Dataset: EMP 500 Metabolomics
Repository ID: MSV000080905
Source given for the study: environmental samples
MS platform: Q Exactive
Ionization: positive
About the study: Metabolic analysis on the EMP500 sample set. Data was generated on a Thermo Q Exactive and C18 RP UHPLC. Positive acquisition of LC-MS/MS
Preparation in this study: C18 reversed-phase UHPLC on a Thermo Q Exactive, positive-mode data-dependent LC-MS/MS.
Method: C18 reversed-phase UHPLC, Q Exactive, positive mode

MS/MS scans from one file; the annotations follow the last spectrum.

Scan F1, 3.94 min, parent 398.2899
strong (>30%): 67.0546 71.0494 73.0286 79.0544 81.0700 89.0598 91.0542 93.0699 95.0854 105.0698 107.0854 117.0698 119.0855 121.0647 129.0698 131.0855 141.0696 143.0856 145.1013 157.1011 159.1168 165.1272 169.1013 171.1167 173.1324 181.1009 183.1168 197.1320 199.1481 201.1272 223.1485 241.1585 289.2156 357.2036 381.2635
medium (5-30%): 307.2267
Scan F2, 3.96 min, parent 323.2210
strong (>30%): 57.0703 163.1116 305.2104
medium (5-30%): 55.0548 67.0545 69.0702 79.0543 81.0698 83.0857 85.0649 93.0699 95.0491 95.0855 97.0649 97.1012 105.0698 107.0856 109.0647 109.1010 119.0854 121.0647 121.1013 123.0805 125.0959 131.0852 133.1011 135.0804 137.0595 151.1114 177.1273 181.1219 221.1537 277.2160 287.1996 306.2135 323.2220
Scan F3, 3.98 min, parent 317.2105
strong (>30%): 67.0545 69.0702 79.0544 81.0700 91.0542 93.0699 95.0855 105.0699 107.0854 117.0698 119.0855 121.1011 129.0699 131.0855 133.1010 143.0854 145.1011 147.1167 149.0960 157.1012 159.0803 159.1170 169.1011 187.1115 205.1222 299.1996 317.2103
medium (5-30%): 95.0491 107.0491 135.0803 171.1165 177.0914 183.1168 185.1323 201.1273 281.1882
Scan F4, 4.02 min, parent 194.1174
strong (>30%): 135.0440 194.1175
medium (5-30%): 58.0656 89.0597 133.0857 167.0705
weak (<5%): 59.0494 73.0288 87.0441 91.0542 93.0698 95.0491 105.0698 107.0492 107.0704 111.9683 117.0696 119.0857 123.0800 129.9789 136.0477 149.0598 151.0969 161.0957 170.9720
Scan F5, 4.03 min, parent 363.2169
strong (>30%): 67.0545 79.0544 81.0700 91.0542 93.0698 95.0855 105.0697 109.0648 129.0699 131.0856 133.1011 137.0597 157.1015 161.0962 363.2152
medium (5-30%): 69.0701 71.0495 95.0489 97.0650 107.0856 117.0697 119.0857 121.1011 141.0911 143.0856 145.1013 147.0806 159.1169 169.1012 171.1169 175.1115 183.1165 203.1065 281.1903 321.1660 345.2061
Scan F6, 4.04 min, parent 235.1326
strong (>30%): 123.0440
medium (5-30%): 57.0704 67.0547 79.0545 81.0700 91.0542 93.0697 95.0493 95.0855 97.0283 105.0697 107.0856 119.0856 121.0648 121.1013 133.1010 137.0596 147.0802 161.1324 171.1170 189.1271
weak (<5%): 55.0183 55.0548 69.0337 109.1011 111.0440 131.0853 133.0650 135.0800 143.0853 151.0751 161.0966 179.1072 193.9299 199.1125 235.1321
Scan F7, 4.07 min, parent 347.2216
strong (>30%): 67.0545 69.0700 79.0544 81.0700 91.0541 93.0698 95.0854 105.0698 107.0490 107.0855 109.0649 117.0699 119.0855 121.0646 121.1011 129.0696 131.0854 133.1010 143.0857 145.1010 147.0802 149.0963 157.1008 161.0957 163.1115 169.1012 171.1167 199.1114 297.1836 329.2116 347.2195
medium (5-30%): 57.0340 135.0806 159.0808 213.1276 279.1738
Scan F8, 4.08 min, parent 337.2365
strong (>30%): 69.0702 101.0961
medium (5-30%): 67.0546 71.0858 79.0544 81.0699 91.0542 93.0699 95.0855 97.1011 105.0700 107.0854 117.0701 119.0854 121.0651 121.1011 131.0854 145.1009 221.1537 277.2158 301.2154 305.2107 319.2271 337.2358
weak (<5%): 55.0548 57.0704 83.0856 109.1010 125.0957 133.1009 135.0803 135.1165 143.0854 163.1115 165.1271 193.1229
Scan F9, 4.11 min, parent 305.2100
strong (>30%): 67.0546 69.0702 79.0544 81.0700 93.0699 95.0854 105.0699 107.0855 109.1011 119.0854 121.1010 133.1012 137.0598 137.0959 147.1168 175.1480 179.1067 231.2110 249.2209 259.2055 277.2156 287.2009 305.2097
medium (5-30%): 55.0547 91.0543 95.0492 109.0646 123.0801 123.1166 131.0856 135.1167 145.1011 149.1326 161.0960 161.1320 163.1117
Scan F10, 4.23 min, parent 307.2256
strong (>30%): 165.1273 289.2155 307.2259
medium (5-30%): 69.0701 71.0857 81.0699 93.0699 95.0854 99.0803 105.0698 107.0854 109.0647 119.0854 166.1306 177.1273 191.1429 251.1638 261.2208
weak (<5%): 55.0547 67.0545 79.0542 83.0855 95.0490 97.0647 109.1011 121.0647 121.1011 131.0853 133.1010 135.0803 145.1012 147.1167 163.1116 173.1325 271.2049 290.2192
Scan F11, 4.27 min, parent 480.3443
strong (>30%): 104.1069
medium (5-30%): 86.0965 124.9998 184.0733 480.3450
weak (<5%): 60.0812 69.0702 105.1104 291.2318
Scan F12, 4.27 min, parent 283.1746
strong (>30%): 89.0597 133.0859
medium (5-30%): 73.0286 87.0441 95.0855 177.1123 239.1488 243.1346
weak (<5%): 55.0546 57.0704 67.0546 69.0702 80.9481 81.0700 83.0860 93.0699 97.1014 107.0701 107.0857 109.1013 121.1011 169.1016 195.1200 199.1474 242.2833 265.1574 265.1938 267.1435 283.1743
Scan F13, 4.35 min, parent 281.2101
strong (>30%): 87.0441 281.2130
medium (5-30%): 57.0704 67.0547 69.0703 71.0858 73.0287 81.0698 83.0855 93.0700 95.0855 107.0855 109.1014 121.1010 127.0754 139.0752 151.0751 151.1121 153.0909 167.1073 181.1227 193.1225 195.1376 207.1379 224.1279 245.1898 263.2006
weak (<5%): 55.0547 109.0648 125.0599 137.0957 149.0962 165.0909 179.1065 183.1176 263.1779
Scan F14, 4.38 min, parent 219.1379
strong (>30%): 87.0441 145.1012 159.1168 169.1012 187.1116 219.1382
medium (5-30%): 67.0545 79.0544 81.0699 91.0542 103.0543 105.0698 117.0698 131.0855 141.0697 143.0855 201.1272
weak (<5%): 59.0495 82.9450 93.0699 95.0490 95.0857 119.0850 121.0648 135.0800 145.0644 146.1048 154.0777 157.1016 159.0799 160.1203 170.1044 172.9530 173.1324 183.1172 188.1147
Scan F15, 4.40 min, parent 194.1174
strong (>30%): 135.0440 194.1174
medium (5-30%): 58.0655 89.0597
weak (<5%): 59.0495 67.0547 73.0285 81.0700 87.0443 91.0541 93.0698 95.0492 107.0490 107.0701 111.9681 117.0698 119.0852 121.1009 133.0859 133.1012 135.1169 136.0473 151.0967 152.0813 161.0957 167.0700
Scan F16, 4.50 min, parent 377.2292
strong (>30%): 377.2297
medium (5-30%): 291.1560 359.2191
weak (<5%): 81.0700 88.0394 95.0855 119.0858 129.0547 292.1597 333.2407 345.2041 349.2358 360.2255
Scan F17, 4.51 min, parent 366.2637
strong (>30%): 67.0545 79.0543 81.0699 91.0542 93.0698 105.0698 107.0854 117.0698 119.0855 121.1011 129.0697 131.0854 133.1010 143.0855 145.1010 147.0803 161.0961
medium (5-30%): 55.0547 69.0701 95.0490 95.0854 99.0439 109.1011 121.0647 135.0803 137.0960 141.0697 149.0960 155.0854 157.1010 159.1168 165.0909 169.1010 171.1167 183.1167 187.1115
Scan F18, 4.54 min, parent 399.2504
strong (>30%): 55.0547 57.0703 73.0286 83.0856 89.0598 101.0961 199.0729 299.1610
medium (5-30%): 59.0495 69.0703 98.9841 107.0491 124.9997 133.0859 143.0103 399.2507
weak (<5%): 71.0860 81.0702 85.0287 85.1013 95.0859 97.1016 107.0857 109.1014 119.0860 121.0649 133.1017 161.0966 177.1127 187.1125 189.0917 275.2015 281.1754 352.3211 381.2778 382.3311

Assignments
F1 (398.2899): Likely formula C22H36O5 ([M+NH4]+, ion C22H40NO5+). Confidence 0.81.
Annotated peaks: 67.0546 C5H7+; 71.0494 C4H7O+; 73.0286 C3H5O2+; 79.0544 C6H7+; 81.0700 C6H9+; 91.0542 C7H7+; 93.0699 C7H9+; 95.0854 C7H11+; 105.0698 C8H9+; 107.0854 C8H11+; 117.0698 C9H9+; 119.0855 C9H11+; 121.0647 C8H9O+; 129.0698 C10H9+; 131.0855 C10H11+; 141.0696 C11H9+; 143.0856 C11H11+; 145.1013 C11H13+; 157.1011 C12H13+; 159.1168 C12H15+; 165.1272 C11H17O+; 169.1013 C13H13+; 171.1167 C13H15+; 173.1324 C13H17+; 181.1009 C14H13+; 183.1168 C14H15+; 197.1320 C15H17+; 199.1481 C15H19+; 201.1272 C14H17O+; 289.2156 C19H29O2+; 307.2267 C19H31O3+ (loss of C3H9NO2); 381.2635 C22H37O5+ (loss of NH3)
F2 (323.2210): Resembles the [M+H-H2O]+ spectrum of FA 18:3;O2 (m/z 293.2111); the precursor differs by +CH2O. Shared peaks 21, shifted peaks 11. Ion formula C19H31O4+. Treat the relationship as a lead only.
Annotated peaks: 55.0548 C4H7+; 67.0545 C5H7+; 69.0702 C5H9+; 79.0543 C6H7+; 81.0698 C6H9+; 83.0857 C6H11+; 85.0649 C5H9O+; 93.0699 C7H9+; 95.0491 C6H7O+; 95.0855 C7H11+; 97.0649 C6H9O+; 97.1012 C7H13+; 105.0698 C8H9+; 107.0856 C8H11+; 109.0647 C7H9O+; 109.1010 C8H13+; 119.0854 C9H11+; 121.0647 C8H9O+; 121.1013 C9H13+; 123.0805 C8H11O+; 125.0959 C8H13O+; 131.0852 C10H11+; 133.1011 C10H13+; 135.0804 C9H11O+; 137.0595 C8H9O2+; 151.1114 C10H15O+; 163.1116 C11H15O+; 177.1273 C12H17O+; 181.1219 C11H17O2+; 305.2104 C19H29O3+ (loss of H2O); 323.2220 C19H31O4+ precursor
F3 (317.2105): Tentative composition C20H29O3+.
Annotated peaks: 67.0545 C5H7+; 69.0702 C5H9+; 79.0544 C6H7+; 81.0700 C6H9+; 91.0542 C7H7+; 93.0699 C7H9+; 95.0491 C6H7O+; 95.0855 C7H11+; 105.0699 C8H9+; 107.0491 C7H7O+; 107.0854 C8H11+; 117.0698 C9H9+; 119.0855 C9H11+; 121.1011 C9H13+; 129.0699 C10H9+; 131.0855 C10H11+; 133.1010 C10H13+; 135.0803 C9H11O+; 143.0854 C11H11+; 145.1011 C11H13+; 147.1167 C11H15+; 149.0960 C10H13O+; 157.1012 C12H13+; 159.0803 C11H11O+; 159.1170 C12H15+; 169.1011 C13H13+; 171.1165 C13H15+; 177.0914 C11H13O2+; 183.1168 C14H15+; 185.1323 C14H17+; 187.1115 C13H15O+; 201.1273 C14H17O+; 205.1222 C13H17O2+; 299.1996 C20H27O2+ (loss of H2O); 317.2103 C20H29O3+ precursor
F4 (194.1174): The ion is C11H16NO2+. Confidence 1.00.
Annotated peaks: 58.0656 C3H8N+; 87.0441 C4H7O2+; 95.0491 C6H7O+ (loss of C5H9NO); 107.0492 C7H7O+ (loss of C4H9NO); 119.0857 C9H11+ (loss of C2H5NO2); 135.0440 C8H7O2+ (loss of C3H9N); 194.1175 C11H16NO2+ precursor
Chance of each structure for C11H16NO2 [M]+: (4-carboxyphenyl)methyl-trimethylazanium, C[N+](C)(C)Cc1ccc(C(=O)O)cc1: 0.15; other: 0.85
F5 (363.2169): Likely formula C21H30O5 ([M+H]+, ion C21H31O5+). Confidence 0.72.
Annotated peaks: 67.0545 C5H7+; 69.0701 C5H9+; 71.0495 C4H7O+; 79.0544 C6H7+; 81.0700 C6H9+; 91.0542 C7H7+; 93.0698 C7H9+; 95.0489 C6H7O+; 95.0855 C7H11+; 97.0650 C6H9O+; 105.0697 C8H9+; 107.0856 C8H11+; 109.0648 C7H9O+; 117.0697 C9H9+; 119.0857 C9H11+; 121.1011 C9H13+; 129.0699 C10H9+; 131.0856 C10H11+; 133.1011 C10H13+; 137.0597 C8H9O2+; 141.0911 C8H13O2+; 143.0856 C11H11+; 145.1013 C11H13+; 147.0806 C10H11O+; 157.1015 C12H13+; 159.1169 C12H15+; 161.0962 C11H13O+; 169.1012 C13H13+; 171.1169 C13H15+; 175.1115 C12H15O+; 183.1165 C14H15+; 203.1065 C13H15O2+; 281.1903 C20H25O+ (loss of CH6O4); 345.2061 C21H29O4+ (loss of H2O); 363.2152 C21H31O5+ precursor
F6 (235.1326): The ion is C14H19O3+. Confidence 1.00.
Annotated peaks: 55.0183 C3H3O+; 57.0704 C4H9+; 67.0547 C5H7+; 79.0545 C6H7+; 81.0700 C6H9+; 91.0542 C7H7+; 93.0697 C7H9+; 95.0493 C6H7O+; 95.0855 C7H11+; 97.0283 C5H5O2+; 105.0697 C8H9+; 107.0856 C8H11+; 109.1011 C8H13+; 119.0856 C9H11+; 121.0648 C8H9O+; 121.1013 C9H13+; 123.0440 C7H7O2+; 133.1010 C10H13+; 137.0596 C8H9O2+ (loss of C6H10O); 143.0853 C11H11+ (loss of C3H8O3); 147.0802 C10H11O+ (loss of C4H8O2); 161.1324 C12H17+ (loss of C2H2O3); 171.1170 C13H15+ (loss of CH2O2 + H2O); 179.1072 C11H15O2+ (loss of C3H4O); 189.1271 C13H17O+ (loss of CH2O2); 235.1321 C14H19O3+ precursor
F7 (347.2216): The ion is C21H31O4+. Confidence 1.00.
Annotated peaks: 57.0340 C3H5O+; 67.0545 C5H7+; 69.0700 C5H9+; 79.0544 C6H7+; 81.0700 C6H9+; 91.0541 C7H7+; 93.0698 C7H9+; 95.0854 C7H11+; 105.0698 C8H9+; 107.0490 C7H7O+; 107.0855 C8H11+; 109.0649 C7H9O+; 117.0699 C9H9+; 119.0855 C9H11+; 121.0646 C8H9O+; 121.1011 C9H13+; 129.0696 C10H9+; 131.0854 C10H11+; 133.1010 C10H13+; 135.0806 C9H11O+; 143.0857 C11H11+; 145.1010 C11H13+; 147.0802 C10H11O+; 149.0963 C10H13O+; 157.1008 C12H13+; 159.0808 C11H11O+; 161.0957 C11H13O+; 163.1115 C11H15O+; 169.1012 C13H13+; 171.1167 C13H15+; 199.1114 C14H15O+; 213.1276 C15H17O+; 279.1738 C20H23O+ (loss of CH8O3); 297.1836 C20H25O2+ (loss of CH6O2); 329.2116 C21H29O3+ (loss of H2O); 347.2195 C21H31O4+ precursor
F8 (337.2365): The ion is C20H33O4+. Confidence 1.00.
Annotated peaks: 55.0548 C4H7+; 57.0704 C4H9+; 67.0546 C5H7+; 69.0702 C5H9+; 71.0858 C5H11+; 79.0544 C6H7+; 81.0699 C6H9+; 83.0856 C6H11+; 91.0542 C7H7+; 93.0699 C7H9+; 95.0855 C7H11+; 97.1011 C7H13+; 101.0961 C6H13O+; 105.0700 C8H9+; 107.0854 C8H11+; 109.1010 C8H13+; 117.0701 C9H9+; 119.0854 C9H11+; 121.0651 C8H9O+; 121.1011 C9H13+; 125.0957 C8H13O+; 131.0854 C10H11+; 135.0803 C9H11O+; 135.1165 C10H15+; 143.0854 C11H11+; 145.1009 C11H13+; 163.1115 C11H15O+; 221.1537 C14H21O2+; 277.2158 C18H29O2+ (loss of C2H4O2); 301.2154 C20H29O2+ (loss of 2 H2O); 305.2107 C19H29O3+ (loss of CH4O); 319.2271 C20H31O3+ (loss of H2O); 337.2358 C20H33O4+ precursor
F9 (305.2100): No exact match. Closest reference: FA 18:4;O ([M+H-H2O]+ 275.2006), shifted by +30.0106 (+CH2O). (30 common, 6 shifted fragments) Ion formula C19H29O3+. The link is tentative.
Annotated peaks: 55.0547 C4H7+; 67.0546 C5H7+; 69.0702 C5H9+; 79.0544 C6H7+; 81.0700 C6H9+; 91.0543 C7H7+; 93.0699 C7H9+; 95.0492 C6H7O+; 95.0854 C7H11+; 105.0699 C8H9+; 107.0855 C8H11+; 109.0646 C7H9O+; 109.1011 C8H13+; 119.0854 C9H11+; 121.1010 C9H13+; 123.0801 C8H11O+; 123.1166 C9H15+; 131.0856 C10H11+; 133.1012 C10H13+; 135.1167 C10H15+; 137.0598 C8H9O2+; 137.0959 C9H13O+; 145.1011 C11H13+; 147.1168 C11H15+; 161.0960 C11H13O+; 161.1320 C12H17+; 163.1117 C11H15O+; 179.1067 C11H15O2+; 259.2055 C18H27O+ (loss of CH2O2); 287.2009 C19H27O2+ (loss of H2O); 305.2097 C19H29O3+ precursor
F10 (307.2256): The ion is C19H31O3+. Confidence 1.00.
Annotated peaks: 69.0701 C5H9+; 71.0857 C5H11+; 81.0699 C6H9+; 93.0699 C7H9+; 95.0490 C6H7O+; 95.0854 C7H11+; 99.0803 C6H11O+; 105.0698 C8H9+; 107.0854 C8H11+; 109.0647 C7H9O+; 119.0854 C9H11+; 147.1167 C11H15+; 165.1273 C11H17O+; 173.1325 C13H17+; 177.1273 C12H17O+; 191.1429 C13H19O+; 251.1638 C15H23O3+ (loss of C4H8); 261.2208 C18H29O+ (loss of CH2O2); 289.2155 C19H29O2+ (loss of H2O); 307.2259 C19H31O3+ precursor
F11 (480.3443): The ion is C24H51NO6P+. Likely class: Glycerophospholipids.
Annotated peaks: 60.0812 C3H10N+; 86.0965 C5H12N+; 104.1069 C5H14NO+; 124.9998 C2H6O4P+; 184.0733 C5H15NO4P+; 480.3450 C24H51NO6P+ precursor
F12 (283.1746): [M+H]+ of C12H26O7. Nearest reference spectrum Hexaethylene glycol, OCCOCCOCCOCCOCCOCCO; the fit is partial, so an isomer is as likely.
Annotated peaks: 87.0441 C4H7O2+; 89.0597 C4H9O2+; 133.0859 C6H13O3+; 177.1123 C8H17O4+; 239.1488 C10H23O6+ (loss of C2H4O); 283.1743 C12H27O7+ precursor
F13 (281.2101): No confident match or formula.
F14 (219.1379): The ion is C14H19O2+. Confidence 1.00.
Annotated peaks: 67.0545 C5H7+; 79.0544 C6H7+; 81.0699 C6H9+; 87.0441 C4H7O2+; 91.0542 C7H7+; 93.0699 C7H9+; 103.0543 C8H7+; 105.0698 C8H9+; 117.0698 C9H9+; 131.0855 C10H11+ (loss of C4H8O2); 141.0697 C11H9+ (loss of C3H10O2); 143.0855 C11H11+ (loss of C3H8O2); 145.1012 C11H13+ (loss of C3H6O2); 159.1168 C12H15+ (loss of C2H4O2); 169.1012 C13H13+ (loss of CH6O2); 173.1324 C13H17+ (loss of CH2O2); 187.1116 C13H15O+ (loss of CH4O); 201.1272 C14H17O+ (loss of H2O); 219.1382 C14H19O2+ precursor
F15 (194.1174): The ion is C11H16NO2+.
Annotated peaks: 58.0655 C3H8N+; 87.0443 C4H7O2+; 107.0490 C7H7O+ (loss of C4H9NO); 135.0440 C8H7O2+ (loss of C3H9N); 194.1174 C11H16NO2+ precursor
Chance of each structure for C11H16NO2 [M]+: (4-carboxyphenyl)methyl-trimethylazanium, C[N+](C)(C)Cc1ccc(C(=O)O)cc1: 0.15; other: 0.85
F16 (377.2292): Likely formula C20H34O5 ([M+Na]+, ion C20H34NaO5+). Confidence 0.99.
Annotated peaks: 81.0700 C6H9+; 95.0855 C7H11+; 291.1560 C15H24NaO4+ (loss of C5H10O); 333.2407 C19H34NaO3+ (loss of CO2); 345.2041 C19H30NaO4+ (loss of CH4O); 349.2358 C19H34NaO4+ (loss of CO); 359.2191 C20H32NaO4+ (loss of H2O); 377.2297 C20H34NaO5+ precursor
F17 (366.2637): The ion is C21H36NO4+. Confidence 1.00.
Annotated peaks: 55.0547 C4H7+; 67.0545 C5H7+; 69.0701 C5H9+; 79.0543 C6H7+; 81.0699 C6H9+; 91.0542 C7H7+; 93.0698 C7H9+; 95.0490 C6H7O+; 95.0854 C7H11+; 99.0439 C5H7O2+; 105.0698 C8H9+; 107.0854 C8H11+; 109.1011 C8H13+; 117.0698 C9H9+; 119.0855 C9H11+; 121.0647 C8H9O+; 121.1011 C9H13+; 129.0697 C10H9+; 131.0854 C10H11+; 133.1010 C10H13+; 135.0803 C9H11O+; 137.0960 C9H13O+; 141.0697 C11H9+; 143.0855 C11H11+; 145.1010 C11H13+; 147.0803 C10H11O+; 149.0960 C10H13O+; 155.0854 C12H11+; 157.1010 C12H13+; 159.1168 C12H15+; 161.0961 C11H13O+; 165.0909 C10H13O2+; 169.1010 C13H13+; 171.1167 C13H15+; 183.1167 C14H15+; 187.1115 C13H15O+
F18 (399.2504): [M+H]+ of C18H39O7P: Tri(butoxyethyl)phosphate, CCCCOCCOP(=O)(OCCOCCCC)OCCOCCCC. Confidence 0.93.
Annotated peaks: 55.0547 C4H7+; 57.0703 C4H9+ from *CCCC; 59.0495 C3H7O+; 69.0703 C5H9+; 73.0286 C3H5O2+; 81.0702 C6H9+; 83.0856 C6H11+; 89.0598 C4H9O2+; 97.1016 C7H13+; 98.9841 H4O4P+; 101.0961 C6H13O+ from *CCOCCCC; 107.0491 C7H7O+; 107.0857 C8H11+; 124.9997 C2H6O4P+; 133.0859 C6H13O3+; 133.1017 C10H13+; 143.0103 C2H8O5P+; 199.0729 C6H16O5P+; 299.1610 C12H28O6P+ from *OP(=O)(OCCOCCCC)OCCOCCCC; 399.2507 C18H40O7P+ precursor
Chance of each structure for C18H39O7P [M+H]+: Tri(butoxyethyl)phosphate, CCCCOCCOP(=O)(OCCOCCCC)OCCOCCCC: 0.93; other: 0.07
